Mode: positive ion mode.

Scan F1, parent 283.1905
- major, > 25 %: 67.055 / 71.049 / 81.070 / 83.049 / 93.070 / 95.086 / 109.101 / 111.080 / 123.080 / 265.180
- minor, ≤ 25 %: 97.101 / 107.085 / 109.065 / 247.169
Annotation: The ion is C16H27O4+. Confidence 0.99. Retention time: 238 s.
Annotated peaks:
  m/z 67.055 C5H7+
  m/z 71.049 C4H7O+
  m/z 81.070 C6H9+
  m/z 83.049 C5H7O+
  m/z 93.070 C7H9+
  m/z 95.086 C7H11+
  m/z 97.101 C7H13+
  m/z 107.085 C8H11+
  m/z 109.065 C7H9O+
  m/z 109.101 C8H13+
  m/z 111.080 C7H11O+
  m/z 123.080 C8H11O+
  m/z 247.169 C16H23O2+ (2 H2O lost)
  m/z 265.180 C16H25O3+ (H2O lost)

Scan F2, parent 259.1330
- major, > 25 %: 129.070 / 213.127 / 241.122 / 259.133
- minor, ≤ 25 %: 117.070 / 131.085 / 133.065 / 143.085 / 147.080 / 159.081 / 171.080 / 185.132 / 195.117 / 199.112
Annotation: The ion is C16H19O3+. Confidence 0.99. Retention time: 242 s.
Annotated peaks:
  m/z 117.070 C9H9+
  m/z 129.070 C10H9+
  m/z 133.065 C9H9O+
  m/z 143.085 C11H11+
  m/z 147.080 C10H11O+
  m/z 159.081 C11H11O+
  m/z 171.080 C12H11O+ (C4H8O2 lost)
  m/z 185.132 C14H17+ (C2H2O3 lost)
  m/z 195.117 C15H15+ (CH2O2 + H2O lost)
  m/z 199.112 C14H15O+ (C2H4O2 lost)
  m/z 213.127 C15H17O+ (CH2O2 lost)
  m/z 241.122 C16H17O2+ (H2O lost)
  m/z 259.133 C16H19O3+ precursor

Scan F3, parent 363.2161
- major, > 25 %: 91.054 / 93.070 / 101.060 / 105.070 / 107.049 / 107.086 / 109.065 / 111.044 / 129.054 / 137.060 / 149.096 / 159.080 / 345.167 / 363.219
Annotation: Likely formula C21H30O5 ([M+H]+, ion C21H31O5+). Confidence 0.82. Retention time: 242 s.
Annotated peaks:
  m/z 91.054 C7H7+
  m/z 93.070 C7H9+
  m/z 101.060 C5H9O2+
  m/z 105.070 C8H9+
  m/z 107.049 C7H7O+
  m/z 107.086 C8H11+
  m/z 109.065 C7H9O+
  m/z 111.044 C6H7O2+
  m/z 129.054 C6H9O3+
  m/z 137.060 C8H9O2+
  m/z 149.096 C10H13O+
  m/z 159.080 C11H11O+
  m/z 363.219 C21H31O5+ precursor

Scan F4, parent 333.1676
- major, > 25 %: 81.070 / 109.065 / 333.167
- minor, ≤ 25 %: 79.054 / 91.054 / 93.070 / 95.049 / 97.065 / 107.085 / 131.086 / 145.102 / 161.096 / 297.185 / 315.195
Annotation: The ion is C17H26NaO5+. Another ion of the same compound would help confirm this. Confidence 0.92. Retention time: 243 s.
Annotated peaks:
  m/z 79.054 C6H7+
  m/z 81.070 C6H9+
  m/z 91.054 C7H7+
  m/z 93.070 C7H9+
  m/z 95.049 C6H7O+
  m/z 97.065 C6H9O+
  m/z 107.085 C8H11+
  m/z 109.065 C7H9O+
  m/z 161.096 C11H13O+
  m/z 333.167 C17H26NaO5+ precursor

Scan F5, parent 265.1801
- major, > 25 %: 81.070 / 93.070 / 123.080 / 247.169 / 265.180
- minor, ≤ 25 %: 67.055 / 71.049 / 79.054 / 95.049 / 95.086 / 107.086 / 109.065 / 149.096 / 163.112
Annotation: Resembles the [M+H-H2O]+ spectrum of FA 18:3;O2 (m/z 293.2111); the precursor differs by -C2H4. That gives C16H25O3+. Treat the relationship as a lead only. Retention time: 247 s.
Annotated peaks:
  m/z 67.055 C5H7+
  m/z 71.049 C4H7O+
  m/z 79.054 C6H7+
  m/z 81.070 C6H9+
  m/z 93.070 C7H9+
  m/z 95.049 C6H7O+
  m/z 95.086 C7H11+
  m/z 107.086 C8H11+
  m/z 109.065 C7H9O+
  m/z 123.080 C8H11O+
  m/z 149.096 C10H13O+
  m/z 163.112 C11H15O+
  m/z 247.169 C16H23O2+ (H2O lost)
  m/z 265.180 C16H25O3+ precursor

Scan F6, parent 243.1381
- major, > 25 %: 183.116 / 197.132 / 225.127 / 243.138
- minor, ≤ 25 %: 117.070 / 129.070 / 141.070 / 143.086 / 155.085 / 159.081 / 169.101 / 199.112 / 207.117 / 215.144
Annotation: The ion is C16H19O2+. Confidence 1.00. Retention time: 249 s.
Annotated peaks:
  m/z 117.070 C9H9+
  m/z 129.070 C10H9+
  m/z 141.070 C11H9+
  m/z 143.086 C11H11+
  m/z 155.085 C12H11+ (C4H8O2 lost)
  m/z 159.081 C11H11O+ (C5H8O lost)
  m/z 169.101 C13H13+ (C3H6O2 lost)
  m/z 183.116 C14H15+ (C2H4O2 lost)
  m/z 197.132 C15H17+ (CH2O2 lost)
  m/z 199.112 C14H15O+ (C2H4O lost)
  m/z 207.117 C16H15+ (2 H2O lost)
  m/z 225.127 C16H17O+ (H2O lost)
  m/z 243.138 C16H19O2+ precursor

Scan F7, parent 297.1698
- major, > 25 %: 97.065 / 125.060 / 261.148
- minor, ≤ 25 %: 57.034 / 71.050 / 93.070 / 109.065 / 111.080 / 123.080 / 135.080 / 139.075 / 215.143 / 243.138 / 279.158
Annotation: The ion is C16H25O5+. Confidence 1.00. Retention time: 251 s.
Annotated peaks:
  m/z 57.034 C3H5O+
  m/z 71.050 C4H7O+
  m/z 93.070 C7H9+
  m/z 97.065 C6H9O+
  m/z 109.065 C7H9O+
  m/z 111.080 C7H11O+
  m/z 123.080 C8H11O+
  m/z 125.060 C7H9O2+
  m/z 135.080 C9H11O+
  m/z 139.075 C8H11O2+
  m/z 215.143 C15H19O+ (CH6O4 lost)
  m/z 243.138 C16H19O2+ (3 H2O lost)
  m/z 261.148 C16H21O3+ (2 H2O lost)
  m/z 279.158 C16H23O4+ (H2O lost)

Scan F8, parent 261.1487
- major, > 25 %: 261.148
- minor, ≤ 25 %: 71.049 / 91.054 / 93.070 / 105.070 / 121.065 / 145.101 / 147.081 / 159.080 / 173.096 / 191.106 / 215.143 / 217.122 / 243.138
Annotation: The ion is C16H21O3+. Confidence 1.00. May be an in-source fragment of F7. Retention time: 252 s.
Annotated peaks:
  m/z 71.049 C4H7O+
  m/z 91.054 C7H7+
  m/z 93.070 C7H9+
  m/z 105.070 C8H9+
  m/z 121.065 C8H9O+
  m/z 147.081 C10H11O+
  m/z 159.080 C11H11O+
  m/z 173.096 C12H13O+ (C4H8O2 lost)
  m/z 191.106 C12H15O2+ (C4H6O lost)
  m/z 215.143 C15H19O+ (CH2O2 lost)
  m/z 217.122 C14H17O2+ (C2H4O lost)
  m/z 243.138 C16H19O2+ (H2O lost)
  m/z 261.148 C16H21O3+ precursor

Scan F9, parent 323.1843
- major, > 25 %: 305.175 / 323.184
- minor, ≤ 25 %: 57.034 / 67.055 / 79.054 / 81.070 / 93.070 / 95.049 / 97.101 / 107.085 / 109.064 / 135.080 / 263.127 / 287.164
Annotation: The ion is C18H27O5+. Another ion of the same compound would help confirm this. Confidence 0.95. Retention time: 255 s.
Annotated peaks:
  m/z 57.034 C3H5O+
  m/z 67.055 C5H7+
  m/z 79.054 C6H7+
  m/z 81.070 C6H9+
  m/z 93.070 C7H9+
  m/z 95.049 C6H7O+
  m/z 97.101 C7H13+
  m/z 107.085 C8H11+
  m/z 109.064 C7H9O+
  m/z 135.080 C9H11O+
  m/z 263.127 C15H19O4+ (C3H8O lost)
  m/z 287.164 C18H23O3+ (2 H2O lost)
  m/z 305.175 C18H25O4+ (H2O lost)
  m/z 323.184 C18H27O5+ precursor

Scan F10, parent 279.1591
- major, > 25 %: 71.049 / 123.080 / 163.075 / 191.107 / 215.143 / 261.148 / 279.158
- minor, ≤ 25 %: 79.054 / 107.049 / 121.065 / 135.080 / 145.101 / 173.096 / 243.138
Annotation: The ion is C16H23O4+. Confidence 1.00. Retention time: 257 s.
Annotated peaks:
  m/z 71.049 C4H7O+
  m/z 79.054 C6H7+
  m/z 107.049 C7H7O+
  m/z 121.065 C8H9O+
  m/z 123.080 C8H11O+
  m/z 135.080 C9H11O+
  m/z 163.075 C10H11O2+
  m/z 173.096 C12H13O+
  m/z 191.107 C12H15O2+ (C4H8O2 lost)
  m/z 215.143 C15H19O+ (CH2O2 + H2O lost)
  m/z 243.138 C16H19O2+ (2 H2O lost)
  m/z 261.148 C16H21O3+ (H2O lost)
  m/z 279.158 C16H23O4+ precursor

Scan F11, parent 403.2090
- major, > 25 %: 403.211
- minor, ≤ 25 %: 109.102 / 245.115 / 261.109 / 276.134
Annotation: The ion is C21H32NaO6+. Confidence 0.91. Retention time: 261 s.
Annotated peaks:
  m/z 109.102 C8H13+
  m/z 245.115 C13H18NaO3+
  m/z 261.109 C13H18NaO4+
  m/z 276.134 C14H21NaO4+•
  m/z 403.211 C21H32NaO6+ precursor

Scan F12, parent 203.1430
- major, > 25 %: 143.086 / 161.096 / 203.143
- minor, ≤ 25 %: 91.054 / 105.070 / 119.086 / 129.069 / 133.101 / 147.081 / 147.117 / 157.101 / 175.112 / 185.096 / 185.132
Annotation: The ion is C14H19O+. Confidence 1.00. Retention time: 261 s.
Annotated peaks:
  m/z 91.054 C7H7+
  m/z 105.070 C8H9+ (C6H10O lost)
  m/z 119.086 C9H11+ (C5H8O lost)
  m/z 129.069 C10H9+ (C4H10O lost)
  m/z 143.086 C11H11+ (C3H8O lost)
  m/z 147.081 C10H11O+ (C4H8 lost)
  m/z 147.117 C11H15+ (C3H4O lost)
  m/z 157.101 C12H13+ (C2H6O lost)
  m/z 161.096 C11H13O+ (C3H6 lost)
  m/z 175.112 C12H15O+ (C2H4 lost)
  m/z 185.132 C14H17+ (H2O lost)
  m/z 203.143 C14H19O+ precursor

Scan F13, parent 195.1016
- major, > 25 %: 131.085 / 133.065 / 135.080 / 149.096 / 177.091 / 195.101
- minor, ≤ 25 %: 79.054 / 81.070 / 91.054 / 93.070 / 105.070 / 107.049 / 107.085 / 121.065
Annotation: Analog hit: Rupestonic acid | C=C(C(=O)O)C1CCC(C)C2CC(=O)C(C)=C2C1 | [M+H]+ | delta -54.0470 | -C4H6. So [M+H]+ of C11H14O3. The link is tentative. Retention time: 262 s.
Annotated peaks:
  m/z 79.054 C6H7+
  m/z 81.070 C6H9+
  m/z 91.054 C7H7+
  m/z 93.070 C7H9+
  m/z 105.070 C8H9+ (C3H6O3 lost)
  m/z 107.049 C7H7O+ (C4H8O2 lost)
  m/z 107.085 C8H11+ (C3H4O3 lost)
  m/z 121.065 C8H9O+ (C3H6O2 lost)
  m/z 135.080 C9H11O+ (C2H4O2 lost)
  m/z 149.096 C10H13O+ (CH2O2 lost)
  m/z 177.091 C11H13O2+ (H2O lost)
  m/z 195.101 C11H15O3+ precursor

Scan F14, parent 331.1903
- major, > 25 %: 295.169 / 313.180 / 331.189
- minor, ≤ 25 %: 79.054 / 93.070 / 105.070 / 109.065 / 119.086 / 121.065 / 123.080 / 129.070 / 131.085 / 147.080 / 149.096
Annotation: The ion is C20H27O4+. Confidence 1.00. Retention time: 267 s.
Annotated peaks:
  m/z 79.054 C6H7+
  m/z 93.070 C7H9+
  m/z 105.070 C8H9+
  m/z 109.065 C7H9O+
  m/z 119.086 C9H11+
  m/z 121.065 C8H9O+
  m/z 123.080 C8H11O+
  m/z 129.070 C10H9+
  m/z 147.080 C10H11O+
  m/z 149.096 C10H13O+
  m/z 295.169 C20H23O2+ (2 H2O lost)
  m/z 313.180 C20H25O3+ (H2O lost)
  m/z 331.189 C20H27O4+ precursor

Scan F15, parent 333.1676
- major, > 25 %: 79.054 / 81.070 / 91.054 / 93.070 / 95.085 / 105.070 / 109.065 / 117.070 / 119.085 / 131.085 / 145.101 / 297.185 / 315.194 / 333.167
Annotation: The ion is C17H26NaO5+. Another ion of the same compound would help confirm this. Confidence 0.91. Retention time: 268 s.
Annotated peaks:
  m/z 79.054 C6H7+
  m/z 81.070 C6H9+
  m/z 91.054 C7H7+
  m/z 93.070 C7H9+
  m/z 95.085 C7H11+
  m/z 105.070 C8H9+
  m/z 109.065 C7H9O+
  m/z 117.070 C9H9+
  m/z 119.085 C9H11+
  m/z 333.167 C17H26NaO5+ precursor

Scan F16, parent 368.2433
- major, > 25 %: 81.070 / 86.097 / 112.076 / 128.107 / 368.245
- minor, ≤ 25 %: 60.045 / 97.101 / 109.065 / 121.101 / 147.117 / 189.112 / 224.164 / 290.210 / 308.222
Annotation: The ion is C20H34NO5+. Confidence 0.98. Retention time: 269 s.
Annotated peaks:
  m/z 60.045 C2H6NO+
  m/z 81.070 C6H9+
  m/z 86.097 C5H12N+
  m/z 97.101 C7H13+
  m/z 109.065 C7H9O+
  m/z 112.076 C6H10NO+
  m/z 128.107 C7H14NO+
  m/z 147.117 C11H15+
  m/z 189.112 C9H17O4+
  m/z 224.164 C13H22NO2+
  m/z 308.222 C18H30NO3+ (C2H4O2 lost)
  m/z 368.245 C20H34NO5+ precursor

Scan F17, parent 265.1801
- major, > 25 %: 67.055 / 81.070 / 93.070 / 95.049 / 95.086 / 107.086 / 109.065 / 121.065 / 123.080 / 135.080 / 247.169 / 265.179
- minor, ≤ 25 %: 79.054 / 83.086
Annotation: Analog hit: FA 18:3;O2 | [M+H-H2O]+ | delta -28.0313 | -C2H4. Ion formula C16H25O3+. The scaffold is a hypothesis. Retention time: 270 s.
Annotated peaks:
  m/z 67.055 C5H7+
  m/z 79.054 C6H7+
  m/z 81.070 C6H9+
  m/z 83.086 C6H11+
  m/z 93.070 C7H9+
  m/z 95.049 C6H7O+
  m/z 95.086 C7H11+
  m/z 107.086 C8H11+
  m/z 109.065 C7H9O+
  m/z 121.065 C8H9O+
  m/z 123.080 C8H11O+
  m/z 135.080 C9H11O+
  m/z 247.169 C16H23O2+ (H2O lost)
  m/z 265.179 C16H25O3+ precursor

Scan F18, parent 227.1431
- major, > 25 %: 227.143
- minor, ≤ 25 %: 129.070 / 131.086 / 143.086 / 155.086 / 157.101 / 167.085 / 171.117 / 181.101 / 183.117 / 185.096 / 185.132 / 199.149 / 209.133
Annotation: The ion is C16H19O+. Confidence 1.00. Retention time: 275 s.
Annotated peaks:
  m/z 129.070 C10H9+ (C6H10O lost)
  m/z 143.086 C11H11+ (C5H8O lost)
  m/z 155.086 C12H11+ (C4H8O lost)
  m/z 157.101 C12H13+ (C4H6O lost)
  m/z 167.085 C13H11+ (C3H8O lost)
  m/z 171.117 C13H15+ (C3H4O lost)
  m/z 181.101 C14H13+ (C2H6O lost)
  m/z 183.117 C14H15+ (C2H4O lost)
  m/z 185.096 C13H13O+ (C3H6 lost)
  m/z 185.132 C14H17+ (C2H2O lost)
  m/z 199.149 C15H19+ (CO lost)
  m/z 209.133 C16H17+ (H2O lost)
  m/z 227.143 C16H19O+ precursor

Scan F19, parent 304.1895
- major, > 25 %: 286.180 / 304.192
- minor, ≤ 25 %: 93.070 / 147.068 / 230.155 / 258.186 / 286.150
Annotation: Not annotated. Retention time: 276 s.

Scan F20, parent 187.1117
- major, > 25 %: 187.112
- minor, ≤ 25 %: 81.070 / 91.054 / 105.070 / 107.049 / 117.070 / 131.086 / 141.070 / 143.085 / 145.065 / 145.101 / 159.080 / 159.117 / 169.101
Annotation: The ion is C13H15O+. Confidence 0.99. Retention time: 276 s.
Annotated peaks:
  m/z 81.070 C6H9+
  m/z 91.054 C7H7+ (C6H8O lost)
  m/z 105.070 C8H9+ (C5H6O lost)
  m/z 107.049 C7H7O+ (C6H8 lost)
  m/z 117.070 C9H9+ (C4H6O lost)
  m/z 141.070 C11H9+ (C2H6O lost)
  m/z 143.085 C11H11+ (C2H4O lost)
  m/z 145.065 C10H9O+ (C3H6 lost)
  m/z 159.080 C11H11O+ (C2H4 lost)
  m/z 159.117 C12H15+ (CO lost)
  m/z 169.101 C13H13+ (H2O lost)
  m/z 187.112 C13H15O+ precursor

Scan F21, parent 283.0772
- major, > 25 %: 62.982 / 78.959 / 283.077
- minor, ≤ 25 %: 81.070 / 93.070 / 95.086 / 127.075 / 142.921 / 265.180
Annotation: Unknown. Retention time: 278 s.

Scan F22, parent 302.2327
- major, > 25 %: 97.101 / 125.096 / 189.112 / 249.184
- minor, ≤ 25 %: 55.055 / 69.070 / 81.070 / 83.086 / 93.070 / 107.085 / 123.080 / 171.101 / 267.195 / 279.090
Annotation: Likely formula C16H28O4 ([M+NH4]+, ion C16H32NO4+). Confidence 0.93. Retention time: 278 s.
Annotated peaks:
  m/z 55.055 C4H7+
  m/z 69.070 C5H9+
  m/z 81.070 C6H9+
  m/z 83.086 C6H11+
  m/z 93.070 C7H9+
  m/z 97.101 C7H13+
  m/z 107.085 C8H11+
  m/z 123.080 C8H11O+
  m/z 125.096 C8H13O+
  m/z 171.101 C9H15O3+
  m/z 189.112 C9H17O4+
  m/z 249.184 C16H25O2+ (2 H2O + NH3 lost)
  m/z 267.195 C16H27O3+ (H2O + NH3 lost)

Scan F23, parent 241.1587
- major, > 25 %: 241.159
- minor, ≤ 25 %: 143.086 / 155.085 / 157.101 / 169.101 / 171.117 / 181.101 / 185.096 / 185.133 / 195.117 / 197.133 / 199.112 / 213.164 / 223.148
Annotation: The ion is C17H21O+. Confidence 1.00. Retention time: 279 s.
Annotated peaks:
  m/z 143.086 C11H11+ (C6H10O lost)
  m/z 155.085 C12H11+ (C5H10O lost)
  m/z 157.101 C12H13+ (C5H8O lost)
  m/z 169.101 C13H13+ (C4H8O lost)
  m/z 171.117 C13H15+ (C4H6O lost)
  m/z 181.101 C14H13+ (C3H8O lost)
  m/z 185.096 C13H13O+ (C4H8 lost)
  m/z 185.133 C14H17+ (C3H4O lost)
  m/z 195.117 C15H15+ (C2H6O lost)
  m/z 197.133 C15H17+ (C2H4O lost)
  m/z 199.112 C14H15O+ (C3H6 lost)
  m/z 213.164 C16H21+ (CO lost)
  m/z 223.148 C17H19+ (H2O lost)
  m/z 241.159 C17H21O+ precursor

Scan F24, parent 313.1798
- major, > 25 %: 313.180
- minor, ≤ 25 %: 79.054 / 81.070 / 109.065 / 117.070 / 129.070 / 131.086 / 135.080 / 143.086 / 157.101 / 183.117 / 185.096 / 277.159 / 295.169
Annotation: The ion is C20H25O3+. Confidence 1.00. Retention time: 283 s.
Annotated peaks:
  m/z 79.054 C6H7+
  m/z 81.070 C6H9+
  m/z 109.065 C7H9O+
  m/z 117.070 C9H9+
  m/z 129.070 C10H9+
  m/z 135.080 C9H11O+
  m/z 143.086 C11H11+
  m/z 157.101 C12H13+
  m/z 183.117 C14H15+
  m/z 185.096 C13H13O+
  m/z 277.159 C20H21O+ (2 H2O lost)
  m/z 295.169 C20H23O2+ (H2O lost)
  m/z 313.180 C20H25O3+ precursor

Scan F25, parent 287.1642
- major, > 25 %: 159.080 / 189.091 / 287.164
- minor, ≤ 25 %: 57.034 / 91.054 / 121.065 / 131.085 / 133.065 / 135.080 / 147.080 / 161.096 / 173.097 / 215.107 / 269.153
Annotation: The ion is C18H23O3+. Confidence 1.00. Retention time: 285 s.
Annotated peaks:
  m/z 57.034 C3H5O+
  m/z 91.054 C7H7+
  m/z 121.065 C8H9O+
  m/z 133.065 C9H9O+
  m/z 135.080 C9H11O+
  m/z 147.080 C10H11O+
  m/z 159.080 C11H11O+
  m/z 161.096 C11H13O+
  m/z 173.097 C12H13O+
  m/z 189.091 C12H13O2+ (C6H10O lost)
  m/z 215.107 C14H15O2+ (C4H8O lost)
  m/z 269.153 C18H21O2+ (H2O lost)
  m/z 287.164 C18H23O3+ precursor

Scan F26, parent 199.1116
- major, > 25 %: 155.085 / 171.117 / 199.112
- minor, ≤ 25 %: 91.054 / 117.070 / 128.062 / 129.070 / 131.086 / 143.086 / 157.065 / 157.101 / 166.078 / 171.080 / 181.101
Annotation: The ion is C14H15O+. Confidence 1.00. Retention time: 289 s.
Annotated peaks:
  m/z 91.054 C7H7+
  m/z 117.070 C9H9+ (C5H6O lost)
  m/z 129.070 C10H9+ (C4H6O lost)
  m/z 143.086 C11H11+ (C3H4O lost)
  m/z 155.085 C12H11+ (C2H4O lost)
  m/z 157.065 C11H9O+ (C3H6 lost)
  m/z 157.101 C12H13+ (C2H2O lost)
  m/z 166.078 C13H10+•
  m/z 171.080 C12H11O+ (C2H4 lost)
  m/z 171.117 C13H15+ (CO lost)
  m/z 181.101 C14H13+ (H2O lost)
  m/z 199.112 C14H15O+ precursor

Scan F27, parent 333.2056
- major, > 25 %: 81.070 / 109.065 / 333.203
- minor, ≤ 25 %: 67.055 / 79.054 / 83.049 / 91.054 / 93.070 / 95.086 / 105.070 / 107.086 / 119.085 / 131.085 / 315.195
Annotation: No confident match or formula. Retention time: 290 s.

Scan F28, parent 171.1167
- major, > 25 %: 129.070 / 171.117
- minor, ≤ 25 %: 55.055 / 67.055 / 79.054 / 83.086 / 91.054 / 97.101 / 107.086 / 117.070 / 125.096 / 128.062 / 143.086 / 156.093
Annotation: The ion is C13H15+. Confidence 0.99. Retention time: 294 s.
Annotated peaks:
  m/z 55.055 C4H7+
  m/z 67.055 C5H7+
  m/z 79.054 C6H7+ (C7H8 lost)
  m/z 83.086 C6H11+ (C7H4 lost)
  m/z 91.054 C7H7+ (C6H8 lost)
  m/z 107.086 C8H11+ (C5H4 lost)
  m/z 117.070 C9H9+ (C4H6 lost)
  m/z 129.070 C10H9+ (C3H6 lost)
  m/z 143.086 C11H11+ (C2H4 lost)
  m/z 171.117 C13H15+ precursor

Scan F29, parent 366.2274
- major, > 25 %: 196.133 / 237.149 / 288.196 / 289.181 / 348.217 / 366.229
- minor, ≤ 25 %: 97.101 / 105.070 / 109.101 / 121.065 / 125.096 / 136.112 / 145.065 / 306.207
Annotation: The ion is C20H32NO5+. Confidence 1.00. Retention time: 296 s.
Annotated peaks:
  m/z 97.101 C7H13+
  m/z 105.070 C8H9+
  m/z 109.101 C8H13+
  m/z 121.065 C8H9O+
  m/z 125.096 C8H13O+
  m/z 136.112 C9H14N+
  m/z 145.065 C10H9O+
  m/z 196.133 C11H18NO2+
  m/z 237.149 C14H21O3+
  m/z 288.196 C18H26NO2+ (C2H6O3 lost)
  m/z 289.181 C18H25O3+ (C2H7NO2 lost)
  m/z 306.207 C18H28NO3+ (C2H4O2 lost)
  m/z 348.217 C20H30NO4+ (H2O lost)
  m/z 366.229 C20H32NO5+ precursor

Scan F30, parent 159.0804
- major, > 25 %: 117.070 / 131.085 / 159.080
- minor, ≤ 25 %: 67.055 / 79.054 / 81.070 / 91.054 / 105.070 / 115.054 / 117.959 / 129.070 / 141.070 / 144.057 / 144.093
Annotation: The ion is C11H11O+. Confidence 0.99. Retention time: 296 s.
Annotated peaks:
  m/z 67.055 C5H7+ (C6H4O lost)
  m/z 79.054 C6H7+ (C5H4O lost)
  m/z 91.054 C7H7+ (C4H4O lost)
  m/z 105.070 C8H9+ (C3H2O lost)
  m/z 115.054 C9H7+ (C2H4O lost)
  m/z 117.070 C9H9+ (C2H2O lost)
  m/z 129.070 C10H9+ (CH2O lost)
  m/z 141.070 C11H9+ (H2O lost)
  m/z 144.057 C10H8O+•
  m/z 159.080 C11H11O+ precursor

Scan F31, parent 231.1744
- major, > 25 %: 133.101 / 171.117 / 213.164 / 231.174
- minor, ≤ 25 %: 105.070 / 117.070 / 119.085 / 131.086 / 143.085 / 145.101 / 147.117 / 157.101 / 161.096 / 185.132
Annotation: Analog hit: 5-hydroxyculmorin | CC1(C)C(O)CCC2(C)C3C(O)CC2(C)C(O)C31 | [M+H-2H2O]+ | delta +12.0000 | +C. That gives C16H23O+. The formula is firmer than the structure. Retention time: 301 s.
Annotated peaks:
  m/z 105.070 C8H9+
  m/z 117.070 C9H9+
  m/z 119.085 C9H11+
  m/z 143.085 C11H11+ (C5H12O lost)
  m/z 147.117 C11H15+ (C5H8O lost)
  m/z 157.101 C12H13+ (C4H10O lost)
  m/z 161.096 C11H13O+ (C5H10 lost)
  m/z 171.117 C13H15+ (C3H8O lost)
  m/z 185.132 C14H17+ (C2H6O lost)
  m/z 213.164 C16H21+ (H2O lost)
  m/z 231.174 C16H23O+ precursor

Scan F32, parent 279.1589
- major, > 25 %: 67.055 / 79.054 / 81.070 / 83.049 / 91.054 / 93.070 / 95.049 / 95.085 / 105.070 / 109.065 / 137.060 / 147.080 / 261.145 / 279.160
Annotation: The ion is C16H23O4+. Confidence 0.99. Retention time: 302 s.
Annotated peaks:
  m/z 67.055 C5H7+
  m/z 79.054 C6H7+
  m/z 81.070 C6H9+
  m/z 83.049 C5H7O+
  m/z 91.054 C7H7+
  m/z 93.070 C7H9+
  m/z 95.049 C6H7O+
  m/z 95.085 C7H11+
  m/z 105.070 C8H9+
  m/z 109.065 C7H9O+
  m/z 137.060 C8H9O2+
  m/z 147.080 C10H11O+
  m/z 279.160 C16H23O4+ precursor

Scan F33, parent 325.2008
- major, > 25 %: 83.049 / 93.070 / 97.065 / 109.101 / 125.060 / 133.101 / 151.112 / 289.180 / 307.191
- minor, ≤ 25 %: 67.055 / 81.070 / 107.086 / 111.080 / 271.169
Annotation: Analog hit: FA 18:2;O3 | [M+H-H2O]+ | delta +13.9793 | +O -H2. Ion formula C18H29O5+. The formula is firmer than the structure. Retention time: 304 s.
Annotated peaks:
  m/z 67.055 C5H7+
  m/z 81.070 C6H9+
  m/z 83.049 C5H7O+
  m/z 93.070 C7H9+
  m/z 97.065 C6H9O+
  m/z 107.086 C8H11+
  m/z 109.101 C8H13+
  m/z 111.080 C7H11O+
  m/z 125.060 C7H9O2+
  m/z 151.112 C10H15O+
  m/z 271.169 C18H23O2+ (3 H2O lost)
  m/z 289.180 C18H25O3+ (2 H2O lost)
  m/z 307.191 C18H27O4+ (H2O lost)

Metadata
Source given for the study: environmental samples
Instrument: Q Exactive
Run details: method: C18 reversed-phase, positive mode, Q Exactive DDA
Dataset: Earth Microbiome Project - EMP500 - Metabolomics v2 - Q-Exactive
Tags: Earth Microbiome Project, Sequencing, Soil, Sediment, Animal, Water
